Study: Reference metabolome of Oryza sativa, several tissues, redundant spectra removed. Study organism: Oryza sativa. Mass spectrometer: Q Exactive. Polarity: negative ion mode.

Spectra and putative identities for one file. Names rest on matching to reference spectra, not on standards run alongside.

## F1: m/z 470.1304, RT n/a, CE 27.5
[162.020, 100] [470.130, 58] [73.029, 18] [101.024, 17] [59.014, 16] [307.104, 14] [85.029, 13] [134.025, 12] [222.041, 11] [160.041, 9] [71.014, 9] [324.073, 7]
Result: Ion formula probably C20H24NO12-.
Peak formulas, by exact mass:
  m/z 470.130 C20H24NO12- (precursor)
  m/z 324.073 C14H14NO8-
  m/z 307.104 C12H19O9-
  m/z 222.041 C10H8NO5-
  m/z 160.041 C9H6NO2-
  m/z 134.025 C7H4NO2-
  m/z 101.024 C4H5O3-
  m/z 85.029 C4H5O2-
  m/z 73.029 C3H5O2-
  m/z 71.014 C3H3O2-
  m/z 59.014 C2H3O2-

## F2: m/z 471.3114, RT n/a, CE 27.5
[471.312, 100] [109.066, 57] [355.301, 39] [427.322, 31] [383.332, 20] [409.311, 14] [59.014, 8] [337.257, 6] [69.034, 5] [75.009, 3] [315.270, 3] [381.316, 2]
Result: The ion is C29H43O5-.
Peak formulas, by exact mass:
  m/z 471.312 C29H43O5- (precursor)
  m/z 427.322 C28H43O3- (CO2 lost)
  m/z 409.311 C28H41O2- (CH2O3 lost)
  m/z 383.332 C27H43O- (C2O4 lost)
  m/z 355.301 C25H39O-
  m/z 315.270 C22H35O-
  m/z 109.066 C7H9O-
  m/z 75.009 C2H3O3-
  m/z 69.034 C4H5O-
  m/z 59.014 C2H3O2-

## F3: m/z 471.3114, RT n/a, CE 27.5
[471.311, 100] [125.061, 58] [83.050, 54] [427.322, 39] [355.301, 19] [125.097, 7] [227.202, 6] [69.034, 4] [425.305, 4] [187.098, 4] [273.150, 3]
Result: Ion formula probably C29H43O5-.
Peak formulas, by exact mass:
  m/z 471.311 C29H43O5- (precursor)
  m/z 427.322 C28H43O3- (CO2 lost)
  m/z 425.305 C28H41O3- (CH2O2 lost)
  m/z 355.301 C25H39O-
  m/z 273.150 C17H21O3-
  m/z 227.202 C14H27O2-
  m/z 187.098 C9H15O4-
  m/z 125.097 C8H13O-
  m/z 125.061 C7H9O2-
  m/z 83.050 C5H7O-
  m/z 69.034 C4H5O-

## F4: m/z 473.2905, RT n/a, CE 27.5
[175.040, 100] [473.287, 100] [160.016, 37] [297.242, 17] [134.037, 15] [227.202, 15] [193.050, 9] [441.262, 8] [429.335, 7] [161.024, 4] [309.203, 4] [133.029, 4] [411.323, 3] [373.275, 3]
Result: No annotation.

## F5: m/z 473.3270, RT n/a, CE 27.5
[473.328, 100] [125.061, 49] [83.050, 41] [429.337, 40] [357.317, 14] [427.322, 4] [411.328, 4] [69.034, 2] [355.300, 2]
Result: Ion formula probably C29H45O5-.
Peak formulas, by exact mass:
  m/z 473.328 C29H45O5- (precursor)
  m/z 429.337 C28H45O3- (CO2 lost)
  m/z 427.322 C28H43O3- (CH2O2 lost)
  m/z 411.328 C28H43O2- (CH2O3 lost)
  m/z 357.317 C25H41O-
  m/z 125.061 C7H9O2-
  m/z 83.050 C5H7O-

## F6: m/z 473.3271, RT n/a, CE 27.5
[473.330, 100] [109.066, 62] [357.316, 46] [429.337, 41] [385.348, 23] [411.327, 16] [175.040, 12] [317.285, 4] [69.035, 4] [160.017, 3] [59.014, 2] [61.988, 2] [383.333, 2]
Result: The ion is C29H45O5-.
Peak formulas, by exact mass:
  m/z 473.330 C29H45O5- (precursor)
  m/z 429.337 C28H45O3- (CO2 lost)
  m/z 411.327 C28H43O2- (CH2O3 lost)
  m/z 385.348 C27H45O- (C2O4 lost)
  m/z 357.316 C25H41O-
  m/z 317.285 C22H37O-
  m/z 175.040 C10H7O3-
  m/z 109.066 C7H9O-
  m/z 69.035 C4H5O-

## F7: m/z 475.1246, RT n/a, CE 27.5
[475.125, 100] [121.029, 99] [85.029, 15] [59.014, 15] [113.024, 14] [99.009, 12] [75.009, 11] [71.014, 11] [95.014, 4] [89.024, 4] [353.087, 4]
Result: C23H23O11-; most likely C23H24O11 as [M-H]-. No structure assigned.
Ranked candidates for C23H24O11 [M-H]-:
  O=C(OCC(COC1OC(C(=O)O)C(O)C(O)C1O)OC(=O)c1ccccc1)c1ccccc1 (in silico), p=0.09
  O=C(OCC(COC(=O)c1ccccc1)OC1OC(C(=O)O)C(O)C(O)C1O)c1ccccc1 (in silico), p=0.04
  other, p=0.87
Peak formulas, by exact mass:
  m/z 475.125 C23H23O11- (precursor)
  m/z 121.029 C7H5O2-
  m/z 113.024 C5H5O3-
  m/z 99.009 C4H3O3-
  m/z 85.029 C4H5O2-
  m/z 75.009 C2H3O3-
  m/z 71.014 C3H3O2-
  m/z 59.014 C2H3O2-

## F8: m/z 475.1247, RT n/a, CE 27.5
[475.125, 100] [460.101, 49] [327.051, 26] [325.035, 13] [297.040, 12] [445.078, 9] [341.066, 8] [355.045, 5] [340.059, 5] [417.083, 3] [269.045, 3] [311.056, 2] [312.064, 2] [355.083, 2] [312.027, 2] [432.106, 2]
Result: C23H23O11-; most likely C23H24O11 as [M-H]-. No structure assigned. Class: Flavonoids.
Ranked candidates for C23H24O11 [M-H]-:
  COc1c(OC)c(O)c2c(=O)cc(-c3ccc(O)cc3)oc2c1C1OC(CO)C(O)C(O)C1O, p=0.07
  COc1cc(-c2cc(=O)c3c(O)cc(C4OC(CO)C(O)C(O)C4O)cc3o2)cc(OC)c1O, p=0.04
  other, p=0.89
Peak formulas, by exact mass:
  m/z 475.125 C23H23O11- (precursor)
  m/z 460.101 C22H20O11-•
  m/z 445.078 C21H17O11- (C2H6 lost)
  m/z 417.083 C20H17O10- (C3H6O lost)
  m/z 355.083 C19H15O7-
  m/z 355.045 C18H11O8-
  m/z 341.066 C18H13O7-
  m/z 327.051 C17H11O7-
  m/z 325.035 C17H9O7-
  m/z 311.056 C17H11O6-
  m/z 297.040 C16H9O6-
  m/z 269.045 C15H9O5-

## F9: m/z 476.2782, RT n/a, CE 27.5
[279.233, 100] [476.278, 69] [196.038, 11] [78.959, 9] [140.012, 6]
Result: lysophosphatidylethanolamine; LPE 18:2; C23H44NO7P; [M-H]-. Double-bond position and branching are not determined.
Peak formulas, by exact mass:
  m/z 476.278 C23H43NO7P- (precursor)
  m/z 279.233 C18H31O2-
  m/z 196.038 C5H11NO5P-
  m/z 140.012 C2H7NO4P-
  m/z 78.959 O3P-

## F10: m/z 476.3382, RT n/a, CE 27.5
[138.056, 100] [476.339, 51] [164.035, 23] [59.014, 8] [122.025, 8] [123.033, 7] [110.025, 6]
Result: C28H46NO5-; most likely C28H47NO5 as [M-H]-. No structure assigned. Class: Prenol lipids.
Peak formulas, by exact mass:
  m/z 476.339 C28H46NO5- (precursor)
  m/z 164.035 C8H6NO3-
  m/z 138.056 C7H8NO2-
  m/z 122.025 C6H4NO2-
  m/z 110.025 C5H4NO2-
  m/z 59.014 C2H3O2-

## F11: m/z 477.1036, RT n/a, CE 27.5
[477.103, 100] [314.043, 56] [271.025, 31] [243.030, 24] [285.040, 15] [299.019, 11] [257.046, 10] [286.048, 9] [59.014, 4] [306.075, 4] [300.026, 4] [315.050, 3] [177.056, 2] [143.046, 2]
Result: Neutral formula C22H22O12 ([M-H]-); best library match Isorhamnetin-3-O-glucoside, SMILES COc1cc(-c2oc3cc(O)cc(O)c3c(=O)c2OC2OC(CO)C(O)C(O)C2O)ccc1O. No standard was run, so an isomer is possible.
Peak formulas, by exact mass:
  m/z 477.103 C22H21O12- (precursor)
  m/z 314.043 C16H10O7-•
  m/z 286.048 C15H10O6-•
  m/z 285.040 C15H9O6-
  m/z 257.046 C14H9O5-
  m/z 243.030 C13H7O5-

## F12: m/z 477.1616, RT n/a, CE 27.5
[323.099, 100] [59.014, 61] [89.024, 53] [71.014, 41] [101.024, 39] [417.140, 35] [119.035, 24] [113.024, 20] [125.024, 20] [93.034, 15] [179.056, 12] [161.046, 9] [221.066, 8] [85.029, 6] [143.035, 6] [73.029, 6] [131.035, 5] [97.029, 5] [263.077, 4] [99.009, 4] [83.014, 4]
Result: The ion is C20H29O13-.
Peak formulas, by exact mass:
  m/z 417.140 C18H25O11- (C2H4O2 lost)
  m/z 323.099 C12H19O10-
  m/z 263.077 C10H15O8-
  m/z 221.066 C8H13O7-
  m/z 179.056 C6H11O6-
  m/z 161.046 C6H9O5-
  m/z 143.035 C6H7O4-
  m/z 131.035 C5H7O4-
  m/z 125.024 C6H5O3-
  m/z 119.035 C4H7O4-
  m/z 113.024 C5H5O3-
  m/z 101.024 C4H5O3-
  m/z 97.029 C5H5O2-
  m/z 93.034 C6H5O-
  m/z 89.024 C3H5O3-
  m/z 85.029 C4H5O2-
  m/z 73.029 C3H5O2-
  m/z 71.014 C3H3O2-
  m/z 59.014 C2H3O2-

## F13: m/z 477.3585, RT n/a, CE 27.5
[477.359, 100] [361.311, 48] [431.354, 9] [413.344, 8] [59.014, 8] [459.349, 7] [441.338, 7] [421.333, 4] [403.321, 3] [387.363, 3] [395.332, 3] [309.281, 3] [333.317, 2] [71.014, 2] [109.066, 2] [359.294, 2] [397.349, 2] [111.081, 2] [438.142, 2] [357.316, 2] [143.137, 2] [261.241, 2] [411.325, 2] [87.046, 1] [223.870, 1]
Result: The ion is C29H49O5-.
Peak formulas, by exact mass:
  m/z 477.359 C29H49O5- (precursor)
  m/z 459.349 C29H47O4- (H2O lost)
  m/z 441.338 C29H45O3- (2 H2O lost)
  m/z 431.354 C28H47O3- (CH2O2 lost)
  m/z 421.333 C26H45O4- (C3H4O lost)
  m/z 413.344 C28H45O2- (CH2O2 + H2O lost)
  m/z 403.321 C26H43O3- (C3H6O2 lost)
  m/z 397.349 C28H45O- (CH4O4 lost)
  m/z 395.332 C28H43O- (CH6O4 lost)
  m/z 387.363 C27H47O- (C2H2O4 lost)
  m/z 361.311 C24H41O2-
  m/z 333.317 C23H41O-
  m/z 309.281 C20H37O2-
  m/z 109.066 C7H9O-
  m/z 71.014 C3H3O2-
  m/z 59.014 C2H3O2-

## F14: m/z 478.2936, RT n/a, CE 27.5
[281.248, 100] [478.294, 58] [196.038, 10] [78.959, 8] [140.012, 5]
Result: Level 3: LPE 18:1 | C23H46NO7P | [M-H]-. The chain is known only by its carbons and double bonds.
Peak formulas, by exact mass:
  m/z 478.294 C23H45NO7P- (precursor)
  m/z 281.248 C18H33O2-
  m/z 196.038 C5H11NO5P-
  m/z 140.012 C2H7NO4P-
  m/z 78.959 O3P-

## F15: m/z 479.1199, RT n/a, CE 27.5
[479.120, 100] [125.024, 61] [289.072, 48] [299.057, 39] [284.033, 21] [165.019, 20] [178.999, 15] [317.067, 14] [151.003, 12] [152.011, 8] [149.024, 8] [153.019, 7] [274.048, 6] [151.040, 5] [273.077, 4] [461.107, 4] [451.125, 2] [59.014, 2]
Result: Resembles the [M-H]- spectrum of Hovetrichoside C (O=C1c2c(OC3OC(CO)C(O)C(O)C3O)cc(O)cc2OC1(O)Cc1ccc(O)cc1, m/z 449.1089); the precursor differs by +CH2O. That gives C22H24O12 ([M-H]-). Treat the relationship as a lead only.
Peak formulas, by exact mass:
  m/z 479.120 C22H23O12- (precursor)
  m/z 317.067 C16H13O7-
  m/z 299.057 C16H11O6-
  m/z 289.072 C15H13O6-
  m/z 273.077 C15H13O5-
  m/z 153.019 C7H5O4-
  m/z 152.011 C7H4O4-•
  m/z 149.024 C8H5O3-
  m/z 125.024 C6H5O3-
  m/z 59.014 C2H3O2-

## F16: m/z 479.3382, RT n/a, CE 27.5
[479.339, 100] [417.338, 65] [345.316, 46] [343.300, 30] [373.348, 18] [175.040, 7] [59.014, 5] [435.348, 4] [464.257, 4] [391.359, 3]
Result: C28H47O6-; most likely C28H48O6 as [M-H]-. No structure assigned.
Peak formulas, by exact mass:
  m/z 479.339 C28H47O6- (precursor)
  m/z 435.348 C27H47O4- (CO2 lost)
  m/z 417.338 C27H45O3- (CH2O3 lost)
  m/z 391.359 C26H47O2- (C2O4 lost)
  m/z 373.348 C26H45O-
  m/z 345.316 C24H41O-
  m/z 343.300 C24H39O-
  m/z 175.040 C10H7O3-
  m/z 59.014 C2H3O2-

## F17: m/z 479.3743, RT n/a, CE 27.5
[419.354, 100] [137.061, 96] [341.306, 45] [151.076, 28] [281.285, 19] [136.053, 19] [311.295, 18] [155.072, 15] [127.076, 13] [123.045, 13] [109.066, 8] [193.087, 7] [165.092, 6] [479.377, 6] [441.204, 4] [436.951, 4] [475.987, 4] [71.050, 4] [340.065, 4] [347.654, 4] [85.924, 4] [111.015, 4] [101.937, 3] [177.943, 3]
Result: Ion formula probably C29H51O5-.
Peak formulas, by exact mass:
  m/z 479.377 C29H51O5- (precursor)
  m/z 419.354 C27H47O3- (C2H4O2 lost)
  m/z 341.306 C21H41O3-
  m/z 311.295 C20H39O2-
  m/z 281.285 C19H37O-
  m/z 193.087 C11H13O3-
  m/z 165.092 C10H13O2-
  m/z 155.072 C8H11O3-
  m/z 151.076 C9H11O2-
  m/z 137.061 C8H9O2-
  m/z 136.053 C8H8O2-•
  m/z 127.076 C7H11O2-
  m/z 123.045 C7H7O2-
  m/z 109.066 C7H9O-

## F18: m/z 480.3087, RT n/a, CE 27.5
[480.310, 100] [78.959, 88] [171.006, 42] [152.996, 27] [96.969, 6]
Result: C23H47NO7P-; most likely C23H48NO7P as [M-H]-. No structure assigned.
Ranked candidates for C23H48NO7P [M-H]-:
  GP-NAE 18:0, CCCCCCCCCCCCCCCCCC(=O)NCCOP(=O)(O)OCC(O)CO, p=0.35
  CCCCCCCCCCCCCCCCCC(=O)C(CN)OP(=O)(O)OCC(O)CO, p=0.06
  other, p=0.59
Peak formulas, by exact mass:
  m/z 480.310 C23H47NO7P- (precursor)
  m/z 171.006 C3H8O6P-
  m/z 152.996 C3H6O5P-
  m/z 96.969 H2O4P-
  m/z 78.959 O3P-
